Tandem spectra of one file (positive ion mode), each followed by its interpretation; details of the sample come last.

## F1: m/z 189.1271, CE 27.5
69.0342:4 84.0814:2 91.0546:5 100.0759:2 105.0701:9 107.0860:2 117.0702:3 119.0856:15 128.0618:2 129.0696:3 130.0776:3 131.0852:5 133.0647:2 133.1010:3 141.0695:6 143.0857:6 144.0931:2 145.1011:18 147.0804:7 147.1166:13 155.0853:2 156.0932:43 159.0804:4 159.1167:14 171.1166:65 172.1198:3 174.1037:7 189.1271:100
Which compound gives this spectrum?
Composition C13H17O+; not identified further.
Assigned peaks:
  69.0342: C4H5O+ loss of C9H12
  91.0546: C7H7+ loss of C6H10O
  105.0701: C8H9+ loss of C5H8O
  117.0702: C9H9+ loss of C4H8O
  119.0856: C9H11+ loss of C4H6O
  129.0696: C10H9+ loss of C3H8O
  131.0852: C10H11+ loss of C3H6O
  133.1010: C10H13+ loss of C3H4O
  141.0695: C11H9+ loss of C2H8O
  143.0857: C11H11+ loss of C2H6O
  145.1011: C11H13+ loss of C2H4O
  147.0804: C10H11O+ loss of C3H6
  147.1166: C11H15+ loss of C2H2O
  156.0932: C12H12+•
  159.0804: C11H11O+ loss of C2H6
  159.1167: C12H15+ loss of CH2O
  171.1166: C13H15+ loss of H2O
  174.1037: C12H14O+•
  189.1271: precursor

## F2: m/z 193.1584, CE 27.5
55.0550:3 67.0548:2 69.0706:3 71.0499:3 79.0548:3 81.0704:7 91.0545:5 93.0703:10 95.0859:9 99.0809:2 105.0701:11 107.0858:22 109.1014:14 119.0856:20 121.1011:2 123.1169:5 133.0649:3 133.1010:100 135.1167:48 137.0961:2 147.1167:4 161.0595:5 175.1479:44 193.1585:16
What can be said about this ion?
Ion C13H21O+, likely [M+H]+ of C13H20O; structure open.
Possible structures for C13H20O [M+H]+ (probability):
  Ionone, CC(=O)C=CC1C(C)=CCCC1(C)C: 9%
  1-(3-methyl-6-prop-1-en-2-ylcyclohex-2-en-1-yl)propan-2-one, C=C(C)C1CCC(C)=CC1CC(C)=O: 5%
  pseudoionone, CC(=O)C=CC=C(C)CCC=C(C)C: 4%
  something else: 82%
Assigned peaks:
  81.0704: C6H9+ loss of C7H12O
  91.0545: C7H7+ loss of C6H14O
  93.0703: C7H9+ loss of C6H12O
  95.0859: C7H11+ loss of C6H10O
  105.0701: C8H9+ loss of C5H12O
  107.0858: C8H11+ loss of C5H10O
  109.1014: C8H13+ loss of C5H8O
  119.0856: C9H11+ loss of C4H10O
  123.1169: C9H15+ loss of C4H6O
  133.1010: C10H13+ loss of C3H8O
  135.1167: C10H15+ loss of C3H6O
  175.1479: C13H19+ loss of H2O
  193.1585: precursor

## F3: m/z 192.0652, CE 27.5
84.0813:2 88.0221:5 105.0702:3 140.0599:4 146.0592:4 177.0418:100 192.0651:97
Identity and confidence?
Ion C10H10NO3+, likely [M+H]+ of C10H9NO3; structure open.
Possible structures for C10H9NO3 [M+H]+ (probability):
  3-hydroxy-4-methoxy-1H-quinolin-2-one, COc1c(O)c(=O)[nH]c2ccccc12: 13%
  7-hydroxy-6-methoxy-1H-quinolin-2-one, COc1cc2ccc(O)nc2cc1O: 11%
  4-hydroxy-3-methoxy-1H-quinolin-2-one, COc1c(O)c2ccccc2[nH]c1=O: 6%
  8-hydroxy-4-methoxy-1H-quinolin-2-one, COc1cc(O)nc2c(O)cccc12 (in silico): 5%
  something else: 65%
Assigned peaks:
  177.0418: C9H7NO3+•
  192.0651: precursor

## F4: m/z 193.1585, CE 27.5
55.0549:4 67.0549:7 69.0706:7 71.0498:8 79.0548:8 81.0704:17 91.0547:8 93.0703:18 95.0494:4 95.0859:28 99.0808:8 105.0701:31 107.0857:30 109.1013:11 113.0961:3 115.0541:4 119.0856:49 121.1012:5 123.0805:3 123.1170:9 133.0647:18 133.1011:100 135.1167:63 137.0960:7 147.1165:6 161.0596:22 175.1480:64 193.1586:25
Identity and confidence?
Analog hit: 12-Hydroxy lauric acid | O=C(O)CCCCCCCCCCCO | [M+H-2H2O]+ | delta +12.0000 | +C. 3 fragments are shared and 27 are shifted. That gives C13H21O+. Treat the relationship as a lead only.
Assigned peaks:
  55.0549: C4H7+ loss of C9H14O
  67.0549: C5H7+ loss of C8H14O
  69.0706: C5H9+ loss of C8H12O
  71.0498: C4H7O+ loss of C9H14
  79.0548: C6H7+ loss of C7H14O
  81.0704: C6H9+ loss of C7H12O
  91.0547: C7H7+ loss of C6H14O
  93.0703: C7H9+ loss of C6H12O
  95.0494: C6H7O+ loss of C7H14
  95.0859: C7H11+ loss of C6H10O
  99.0808: C6H11O+ loss of C7H10
  105.0701: C8H9+ loss of C5H12O
  107.0857: C8H11+ loss of C5H10O
  109.1013: C8H13+ loss of C5H8O
  113.0961: C7H13O+ loss of C6H8
  119.0856: C9H11+ loss of C4H10O
  121.1012: C9H13+ loss of C4H8O
  123.0805: C8H11O+ loss of C5H10
  123.1170: C9H15+ loss of C4H6O
  133.1011: C10H13+ loss of C3H8O
  135.1167: C10H15+ loss of C3H6O
  137.0960: C9H13O+ loss of C4H8
  147.1165: C11H15+ loss of C2H6O
  175.1480: C13H19+ loss of H2O
  193.1586: precursor

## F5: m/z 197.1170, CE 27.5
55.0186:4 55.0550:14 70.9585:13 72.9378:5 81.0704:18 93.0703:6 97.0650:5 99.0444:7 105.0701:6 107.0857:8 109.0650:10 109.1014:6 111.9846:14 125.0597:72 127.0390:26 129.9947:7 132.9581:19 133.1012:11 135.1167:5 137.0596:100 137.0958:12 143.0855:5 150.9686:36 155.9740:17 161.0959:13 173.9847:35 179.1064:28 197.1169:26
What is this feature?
Composition C11H17O3+; not identified further.
Assigned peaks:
  55.0186: C3H3O+ loss of C8H14O2
  55.0550: C4H7+ loss of C7H10O3
  81.0704: C6H9+ loss of C5H8O3
  93.0703: C7H9+ loss of C4H8O3
  97.0650: C6H9O+ loss of C5H8O2
  99.0444: C5H7O2+ loss of C6H10O
  105.0701: C8H9+ loss of C3H8O3
  107.0857: C8H11+ loss of C3H6O3
  109.0650: C7H9O+ loss of C4H8O2
  109.1014: C8H13+ loss of C3H4O3
  125.0597: C7H9O2+ loss of C4H8O
  127.0390: C6H7O3+ loss of C5H10
  133.1012: C10H13+ loss of CH2O2 + H2O
  135.1167: C10H15+ loss of CH2O3
  137.0596: C8H9O2+ loss of C3H8O
  137.0958: C9H13O+ loss of C2H4O2
  143.0855: C11H11+ loss of 3 H2O
  161.0959: C11H13O+ loss of 2 H2O
  179.1064: C11H15O2+ loss of H2O
  197.1169: precursor

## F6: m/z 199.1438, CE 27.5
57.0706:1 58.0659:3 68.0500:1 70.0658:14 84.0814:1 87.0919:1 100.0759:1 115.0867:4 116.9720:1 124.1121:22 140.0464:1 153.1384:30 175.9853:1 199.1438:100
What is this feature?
Composition C10H19N2O2+; not identified further.
Assigned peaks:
  57.0706: C4H9+ loss of C6H10N2O2
  58.0659: C3H8N+ loss of C7H11NO2
  70.0658: C4H8N+ loss of C6H11NO2
  84.0814: C5H10N+ loss of C5H9NO2
  87.0919: C4H11N2+ loss of C6H8O2
  100.0759: C5H10NO+ loss of C5H9NO
  115.0867: C5H11N2O+ loss of C5H8O
  124.1121: C8H14N+ loss of C2H5NO2
  153.1384: C9H17N2+ loss of CH2O2
  199.1438: precursor

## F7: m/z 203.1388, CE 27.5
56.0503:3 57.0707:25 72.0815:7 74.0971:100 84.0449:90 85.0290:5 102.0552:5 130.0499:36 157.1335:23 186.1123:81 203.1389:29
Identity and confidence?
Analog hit: Theanine | CCNC(=O)CCC(N)C(=O)O | [M+H]+ | delta +28.0313 | +C2H4. 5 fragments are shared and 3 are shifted. That gives C9H18N2O3 ([M+H]+). The link is tentative.
Assigned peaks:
  56.0503: C3H6N+ loss of C6H13NO3
  74.0971: C4H12N+ loss of C5H7NO3
  84.0449: C4H6NO+ loss of C5H13NO2
  85.0290: C4H5O2+ loss of C5H14N2O
  130.0499: C5H8NO3+ loss of C4H11N
  157.1335: C8H17N2O+ loss of CH2O2
  186.1123: C9H16NO3+ loss of NH3
  203.1389: precursor

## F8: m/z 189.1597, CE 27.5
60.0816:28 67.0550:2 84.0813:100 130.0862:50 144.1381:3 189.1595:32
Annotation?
Composition C9H21N2O2+; not identified further. Likely class: Carboxylic acids and derivatives.
Assigned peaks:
  60.0816: C3H10N+ loss of C6H11NO2
  84.0813: C5H10N+ loss of C4H11NO2
  130.0862: C6H12NO2+ loss of C3H9N
  189.1595: precursor

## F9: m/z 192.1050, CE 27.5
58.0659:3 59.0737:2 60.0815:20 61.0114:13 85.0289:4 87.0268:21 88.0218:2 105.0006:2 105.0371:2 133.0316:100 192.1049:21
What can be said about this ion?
Composition C8H18NO2S+; not identified further.
Possible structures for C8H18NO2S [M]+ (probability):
  [(1S)-1-carboxy-3-methylsulfanylpropyl]-trimethylazanium, CSCCC(C(=O)O)[N+](C)(C)C: 24%
  something else: 76%
Assigned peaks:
  60.0815: C3H10N+ loss of C5H8O2S
  61.0114: C2H5S+ loss of C6H13NO2
  85.0289: C4H5O2+ loss of C4H13NS
  87.0268: C4H7S+ loss of C4H11NO2
  133.0316: C5H9O2S+ loss of C3H9N
  192.1049: precursor

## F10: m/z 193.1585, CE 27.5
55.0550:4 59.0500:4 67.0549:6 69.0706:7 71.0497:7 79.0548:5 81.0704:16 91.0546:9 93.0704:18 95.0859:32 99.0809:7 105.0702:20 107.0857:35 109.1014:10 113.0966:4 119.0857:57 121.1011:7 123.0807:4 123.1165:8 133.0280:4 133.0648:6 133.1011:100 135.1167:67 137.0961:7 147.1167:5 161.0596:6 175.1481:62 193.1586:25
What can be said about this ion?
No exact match. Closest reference: 12-Hydroxy lauric acid, O=C(O)CCCCCCCCCCCO ([M+H-2H2O]+ 181.1587), shifted by +12.0000 (+C). (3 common, 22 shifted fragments) That gives C13H21O+. The link is tentative.
Assigned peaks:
  55.0550: C4H7+ loss of C9H14O
  59.0500: C3H7O+ loss of C10H14
  67.0549: C5H7+ loss of C8H14O
  69.0706: C5H9+ loss of C8H12O
  71.0497: C4H7O+ loss of C9H14
  79.0548: C6H7+ loss of C7H14O
  81.0704: C6H9+ loss of C7H12O
  91.0546: C7H7+ loss of C6H14O
  93.0704: C7H9+ loss of C6H12O
  95.0859: C7H11+ loss of C6H10O
  99.0809: C6H11O+ loss of C7H10
  105.0702: C8H9+ loss of C5H12O
  107.0857: C8H11+ loss of C5H10O
  109.1014: C8H13+ loss of C5H8O
  113.0966: C7H13O+ loss of C6H8
  119.0857: C9H11+ loss of C4H10O
  121.1011: C9H13+ loss of C4H8O
  123.0807: C8H11O+ loss of C5H10
  123.1165: C9H15+ loss of C4H6O
  133.1011: C10H13+ loss of C3H8O
  135.1167: C10H15+ loss of C3H6O
  137.0961: C9H13O+ loss of C4H8
  147.1167: C11H15+ loss of C2H6O
  175.1481: C13H19+ loss of H2O
  193.1586: precursor

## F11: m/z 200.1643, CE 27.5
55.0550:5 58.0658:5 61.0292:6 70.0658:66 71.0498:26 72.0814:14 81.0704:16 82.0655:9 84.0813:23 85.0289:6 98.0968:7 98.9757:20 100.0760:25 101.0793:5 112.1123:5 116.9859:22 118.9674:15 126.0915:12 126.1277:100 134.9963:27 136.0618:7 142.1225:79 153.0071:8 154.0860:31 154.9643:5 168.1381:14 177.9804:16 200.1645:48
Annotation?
Composition C11H22NO2+; not identified further.
Assigned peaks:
  55.0550: C4H7+ loss of C7H15NO2
  58.0658: C3H8N+ loss of C8H14O2
  61.0292: C2H5O2+ loss of C9H17N
  70.0658: C4H8N+ loss of C7H14O2
  71.0498: C4H7O+ loss of C7H15NO
  72.0814: C4H10N+ loss of C7H12O2
  81.0704: C6H9+ loss of C5H13NO2
  82.0655: C5H8N+ loss of C6H14O2
  84.0813: C5H10N+ loss of C6H12O2
  85.0289: C4H5O2+ loss of C7H17N
  98.0968: C6H12N+ loss of C5H10O2
  100.0760: C5H10NO+ loss of C6H12O
  112.1123: C7H14N+ loss of C4H8O2
  126.0915: C7H12NO+ loss of C4H10O
  126.1277: C8H16N+ loss of C3H6O2
  142.1225: C8H16NO+ loss of C3H6O
  168.1381: C10H18NO+ loss of CH4O
  200.1645: precursor

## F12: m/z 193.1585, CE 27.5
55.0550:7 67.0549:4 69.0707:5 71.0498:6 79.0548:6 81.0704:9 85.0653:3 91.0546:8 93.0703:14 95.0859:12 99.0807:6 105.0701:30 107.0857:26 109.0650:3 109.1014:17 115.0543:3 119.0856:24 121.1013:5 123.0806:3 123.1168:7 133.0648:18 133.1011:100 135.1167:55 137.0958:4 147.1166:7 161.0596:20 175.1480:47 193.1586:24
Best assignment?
Ion C13H21O+, likely [M+H]+ of C13H20O; structure open.
Possible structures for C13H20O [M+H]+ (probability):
  Ionone, CC(=O)C=CC1C(C)=CCCC1(C)C: 9%
  1-(3-methyl-6-prop-1-en-2-ylcyclohex-2-en-1-yl)propan-2-one, C=C(C)C1CCC(C)=CC1CC(C)=O: 5%
  pseudoionone, CC(=O)C=CC=C(C)CCC=C(C)C: 4%
  something else: 82%
Assigned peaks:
  55.0550: C4H7+ loss of C9H14O
  67.0549: C5H7+ loss of C8H14O
  69.0707: C5H9+ loss of C8H12O
  71.0498: C4H7O+ loss of C9H14
  79.0548: C6H7+ loss of C7H14O
  81.0704: C6H9+ loss of C7H12O
  91.0546: C7H7+ loss of C6H14O
  93.0703: C7H9+ loss of C6H12O
  95.0859: C7H11+ loss of C6H10O
  99.0807: C6H11O+ loss of C7H10
  105.0701: C8H9+ loss of C5H12O
  107.0857: C8H11+ loss of C5H10O
  109.1014: C8H13+ loss of C5H8O
  119.0856: C9H11+ loss of C4H10O
  121.1013: C9H13+ loss of C4H8O
  123.1168: C9H15+ loss of C4H6O
  133.1011: C10H13+ loss of C3H8O
  135.1167: C10H15+ loss of C3H6O
  137.0958: C9H13O+ loss of C4H8
  147.1166: C11H15+ loss of C2H6O
  175.1480: C13H19+ loss of H2O
  193.1586: precursor

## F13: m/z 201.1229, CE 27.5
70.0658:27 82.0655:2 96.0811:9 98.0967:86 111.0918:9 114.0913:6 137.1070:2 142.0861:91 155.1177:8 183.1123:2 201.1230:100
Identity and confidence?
Composition C9H17N2O3+; not identified further. Likely class: Carboxylic acids and derivatives.
Assigned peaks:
  70.0658: C4H8N+ loss of C5H9NO3
  96.0811: C6H10N+ loss of C3H7NO3
  98.0967: C6H12N+ loss of C3H5NO3
  111.0918: C6H11N2+ loss of C3H6O3
  114.0913: C6H12NO+ loss of C3H5NO2
  142.0861: C7H12NO2+ loss of C2H5NO
  155.1177: C8H15N2O+ loss of CH2O2
  201.1230: precursor

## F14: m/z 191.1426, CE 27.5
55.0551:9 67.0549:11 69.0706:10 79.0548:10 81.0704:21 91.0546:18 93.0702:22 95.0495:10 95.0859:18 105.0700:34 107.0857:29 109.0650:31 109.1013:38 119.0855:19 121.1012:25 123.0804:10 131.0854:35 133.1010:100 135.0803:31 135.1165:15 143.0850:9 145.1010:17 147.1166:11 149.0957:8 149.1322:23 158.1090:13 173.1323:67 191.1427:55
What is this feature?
Composition C13H19O+; not identified further.
Possible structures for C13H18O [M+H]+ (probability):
  4-(2,6,6-trimethylcyclohex-2-en-1-ylidene)but-3-en-2-one, CC(=O)C=C=C1C(C)=CCCC1(C)C: 25%
  4-(6,6-dimethyl-2-bicyclo[3.1.1]hept-2-enyl)but-3-en-2-one, CC(=O)C=CC1=CCC2CC1C2(C)C: 7%
  6,10-dimethylundeca-3,5,7,9-tetraen-2-one, CC(=O)C=CC=C(C)C=CC=C(C)C: 4%
  CC(=O)C=CC1=C(C)CC2C1C2(C)C: 4%
  something else: 60%
Assigned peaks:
  55.0551: C4H7+ loss of C9H12O
  67.0549: C5H7+ loss of C8H12O
  69.0706: C5H9+ loss of C8H10O
  79.0548: C6H7+ loss of C7H12O
  81.0704: C6H9+ loss of C7H10O
  91.0546: C7H7+ loss of C6H12O
  93.0702: C7H9+ loss of C6H10O
  95.0495: C6H7O+ loss of C7H12
  95.0859: C7H11+ loss of C6H8O
  105.0700: C8H9+ loss of C5H10O
  107.0857: C8H11+ loss of C5H8O
  109.0650: C7H9O+ loss of C6H10
  109.1013: C8H13+ loss of C5H6O
  119.0855: C9H11+ loss of C4H8O
  121.1012: C9H13+ loss of C4H6O
  123.0804: C8H11O+ loss of C5H8
  131.0854: C10H11+ loss of C3H8O
  133.1010: C10H13+ loss of C3H6O
  135.0803: C9H11O+ loss of C4H8
  135.1165: C10H15+ loss of C3H4O
  143.0850: C11H11+ loss of C2H8O
  145.1010: C11H13+ loss of C2H6O
  147.1166: C11H15+ loss of C2H4O
  149.0957: C10H13O+ loss of C3H6
  149.1322: C11H17+ loss of C2H2O
  158.1090: C12H14+•
  173.1323: C13H17+ loss of H2O
  191.1427: precursor

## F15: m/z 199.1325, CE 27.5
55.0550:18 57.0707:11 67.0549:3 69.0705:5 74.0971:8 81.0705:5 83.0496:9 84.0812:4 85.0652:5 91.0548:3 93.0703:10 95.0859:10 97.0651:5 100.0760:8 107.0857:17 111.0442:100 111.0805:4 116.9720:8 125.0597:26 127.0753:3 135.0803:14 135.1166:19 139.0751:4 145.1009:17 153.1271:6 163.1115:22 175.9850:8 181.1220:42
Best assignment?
Composition C11H19O3+; not identified further.
Assigned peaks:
  55.0550: C4H7+ loss of C7H12O3
  57.0707: C4H9+ loss of C7H10O3
  69.0705: C5H9+ loss of C6H10O3
  81.0705: C6H9+ loss of C5H10O3
  83.0496: C5H7O+ loss of C6H12O2
  85.0652: C5H9O+ loss of C6H10O2
  93.0703: C7H9+ loss of C4H10O3
  95.0859: C7H11+ loss of C4H8O3
  97.0651: C6H9O+ loss of C5H10O2
  107.0857: C8H11+ loss of C3H8O3
  111.0442: C6H7O2+ loss of C5H12O
  125.0597: C7H9O2+ loss of C4H10O
  135.0803: C9H11O+ loss of C2H8O2
  135.1166: C10H15+ loss of CH2O2 + H2O
  145.1009: C11H13+ loss of 3 H2O
  153.1271: C10H17O+ loss of CH2O2
  163.1115: C11H15O+ loss of 2 H2O
  181.1220: C11H17O2+ loss of H2O

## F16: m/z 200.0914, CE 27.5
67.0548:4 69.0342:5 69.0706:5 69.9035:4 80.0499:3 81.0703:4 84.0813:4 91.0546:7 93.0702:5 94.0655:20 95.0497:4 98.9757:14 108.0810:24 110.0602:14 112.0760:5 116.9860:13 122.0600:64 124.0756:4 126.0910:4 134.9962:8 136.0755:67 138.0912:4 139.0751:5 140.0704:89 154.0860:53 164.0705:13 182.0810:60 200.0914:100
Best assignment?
Composition C9H14NO4+; not identified further.
Assigned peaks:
  67.0548: C5H7+ loss of C4H7NO4
  69.0342: C4H5O+ loss of C5H9NO3
  69.0706: C5H9+ loss of C4H5NO4
  84.0813: C5H10N+ loss of C4H4O4
  91.0546: C7H7+ loss of C2H7NO4
  93.0702: C7H9+ loss of C2H5NO4
  94.0655: C6H8N+ loss of C3H6O4
  95.0497: C6H7O+ loss of C3H7NO3
  108.0810: C7H10N+ loss of C2H4O4
  110.0602: C6H8NO+ loss of C3H6O3
  112.0760: C6H10NO+ loss of C3H4O3
  122.0600: C7H8NO+ loss of C2H6O3
  124.0756: C7H10NO+ loss of C2H4O3
  126.0910: C7H12NO+ loss of C2H2O3
  136.0755: C8H10NO+ loss of CH2O2 + H2O
  138.0912: C8H12NO+ loss of CH2O3
  139.0751: C8H11O2+ loss of CH3NO2
  140.0704: C7H10NO2+ loss of C2H4O2
  154.0860: C8H12NO2+ loss of CH2O2
  164.0705: C9H10NO2+ loss of 2 H2O
  182.0810: C9H12NO3+ loss of H2O
  200.0914: precursor

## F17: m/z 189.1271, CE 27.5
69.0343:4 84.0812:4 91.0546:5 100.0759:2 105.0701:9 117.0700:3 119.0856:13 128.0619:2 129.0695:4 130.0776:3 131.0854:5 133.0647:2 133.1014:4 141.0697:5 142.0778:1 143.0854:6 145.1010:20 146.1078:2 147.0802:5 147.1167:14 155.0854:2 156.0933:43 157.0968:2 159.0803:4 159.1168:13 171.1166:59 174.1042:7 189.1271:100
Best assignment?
Composition C13H17O+; not identified further.
Assigned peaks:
  69.0343: C4H5O+ loss of C9H12
  91.0546: C7H7+ loss of C6H10O
  105.0701: C8H9+ loss of C5H8O
  117.0700: C9H9+ loss of C4H8O
  119.0856: C9H11+ loss of C4H6O
  129.0695: C10H9+ loss of C3H8O
  131.0854: C10H11+ loss of C3H6O
  133.1014: C10H13+ loss of C3H4O
  141.0697: C11H9+ loss of C2H8O
  143.0854: C11H11+ loss of C2H6O
  145.1010: C11H13+ loss of C2H4O
  147.0802: C10H11O+ loss of C3H6
  147.1167: C11H15+ loss of C2H2O
  156.0933: C12H12+•
  159.0803: C11H11O+ loss of C2H6
  159.1168: C12H15+ loss of CH2O
  171.1166: C13H15+ loss of H2O
  174.1042: C12H14O+•
  189.1271: precursor

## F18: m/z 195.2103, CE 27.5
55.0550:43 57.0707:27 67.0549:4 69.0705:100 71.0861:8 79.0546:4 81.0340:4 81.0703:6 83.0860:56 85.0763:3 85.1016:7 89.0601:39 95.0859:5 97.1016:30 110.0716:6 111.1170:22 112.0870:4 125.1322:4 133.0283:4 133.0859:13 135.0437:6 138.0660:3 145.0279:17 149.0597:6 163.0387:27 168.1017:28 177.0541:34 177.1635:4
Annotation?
Composition C14H27+; not identified further.
Possible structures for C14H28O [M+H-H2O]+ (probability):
  tetradec-7-en-6-ol, CCCCCCC=CC(O)CCCCC: 9%
  tetradec-8-en-7-ol, CCCCCC=CC(O)CCCCCC: 6%
  tetradec-3-en-2-ol, CCCCCCCCCCC=CC(C)O: 5%
  something else: 80%
Assigned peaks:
  55.0550: C4H7+ loss of C10H20
  57.0707: C4H9+ loss of C10H18
  67.0549: C5H7+ loss of C9H20
  69.0705: C5H9+ loss of C9H18
  71.0861: C5H11+ loss of C9H16
  81.0703: C6H9+ loss of C8H18
  83.0860: C6H11+ loss of C8H16
  85.1016: C6H13+ loss of C8H14
  95.0859: C7H11+ loss of C7H16
  97.1016: C7H13+ loss of C7H14
  111.1170: C8H15+ loss of C6H12
  125.1322: C9H17+ loss of C5H10

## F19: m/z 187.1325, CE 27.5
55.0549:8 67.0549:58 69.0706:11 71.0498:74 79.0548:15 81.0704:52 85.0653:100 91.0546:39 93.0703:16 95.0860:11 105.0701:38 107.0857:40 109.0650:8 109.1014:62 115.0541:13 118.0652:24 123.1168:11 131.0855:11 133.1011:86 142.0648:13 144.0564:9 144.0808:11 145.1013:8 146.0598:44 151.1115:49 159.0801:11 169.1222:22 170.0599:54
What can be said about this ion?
Composition C10H19O3+; not identified further.
Assigned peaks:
  55.0549: C4H7+ loss of C6H12O3
  67.0549: C5H7+ loss of C5H12O3
  69.0706: C5H9+ loss of C5H10O3
  71.0498: C4H7O+ loss of C6H12O2
  79.0548: C6H7+ loss of C4H12O3
  81.0704: C6H9+ loss of C4H10O3
  85.0653: C5H9O+ loss of C5H10O2
  91.0546: C7H7+ loss of C3H12O3
  93.0703: C7H9+ loss of C3H10O3
  95.0860: C7H11+ loss of C3H8O3
  105.0701: C8H9+ loss of C2H10O3
  107.0857: C8H11+ loss of C2H8O3
  109.0650: C7H9O+ loss of C3H10O2
  109.1014: C8H13+ loss of C2H6O3
  123.1168: C9H15+ loss of CH2O2 + H2O
  133.1011: C10H13+ loss of 3 H2O
  151.1115: C10H15O+ loss of 2 H2O
  169.1222: C10H17O2+ loss of H2O

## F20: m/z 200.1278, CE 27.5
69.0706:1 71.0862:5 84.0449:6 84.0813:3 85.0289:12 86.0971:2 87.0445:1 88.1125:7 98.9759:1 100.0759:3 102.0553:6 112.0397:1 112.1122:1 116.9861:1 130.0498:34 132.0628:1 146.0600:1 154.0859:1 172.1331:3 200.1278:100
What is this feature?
Composition C10H18NO3+; not identified further.
Assigned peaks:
  71.0862: C5H11+ loss of C5H7NO3
  84.0449: C4H6NO+ loss of C6H12O2
  84.0813: C5H10N+ loss of C5H8O3
  85.0289: C4H5O2+ loss of C6H13NO
  86.0971: C5H12N+ loss of C5H6O3
  88.1125: C5H14N+ loss of C5H4O3
  100.0759: C5H10NO+ loss of C5H8O2
  102.0553: C4H8NO2+ loss of C6H10O
  112.0397: C5H6NO2+ loss of C5H12O
  130.0498: C5H8NO3+ loss of C5H10
  154.0859: C8H12NO2+ loss of C2H6O
  172.1331: C9H18NO2+ loss of CO
  200.1278: precursor

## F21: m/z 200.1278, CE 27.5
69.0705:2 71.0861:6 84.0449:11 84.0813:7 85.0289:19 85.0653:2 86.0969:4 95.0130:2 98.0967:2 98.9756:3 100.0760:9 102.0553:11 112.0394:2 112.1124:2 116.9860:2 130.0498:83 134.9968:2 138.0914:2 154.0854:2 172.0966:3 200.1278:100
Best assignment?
Composition C10H18NO3+; not identified further.
Assigned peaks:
  71.0861: C5H11+ loss of C5H7NO3
  84.0449: C4H6NO+ loss of C6H12O2
  84.0813: C5H10N+ loss of C5H8O3
  85.0289: C4H5O2+ loss of C6H13NO
  86.0969: C5H12N+ loss of C5H6O3
  100.0760: C5H10NO+ loss of C5H8O2
  102.0553: C4H8NO2+ loss of C6H10O
  130.0498: C5H8NO3+ loss of C5H10
  200.1278: precursor

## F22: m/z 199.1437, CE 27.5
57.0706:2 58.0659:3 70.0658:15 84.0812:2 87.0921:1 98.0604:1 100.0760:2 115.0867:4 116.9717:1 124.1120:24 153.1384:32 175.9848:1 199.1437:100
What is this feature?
Composition C10H19N2O2+; not identified further.
Assigned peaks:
  57.0706: C4H9+ loss of C6H10N2O2
  58.0659: C3H8N+ loss of C7H11NO2
  70.0658: C4H8N+ loss of C6H11NO2
  84.0812: C5H10N+ loss of C5H9NO2
  87.0921: C4H11N2+ loss of C6H8O2
  100.0760: C5H10NO+ loss of C5H9NO
  115.0867: C5H11N2O+ loss of C5H8O
  124.1120: C8H14N+ loss of C2H5NO2
  153.1384: C9H17N2+ loss of CH2O2
  199.1437: precursor

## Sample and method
Study organism: Pithecellobium dulce
MS platform: Q Exactive
Data set: Reference metabolome of Pithecellobium dulce, several tissues, redundant spectra removed
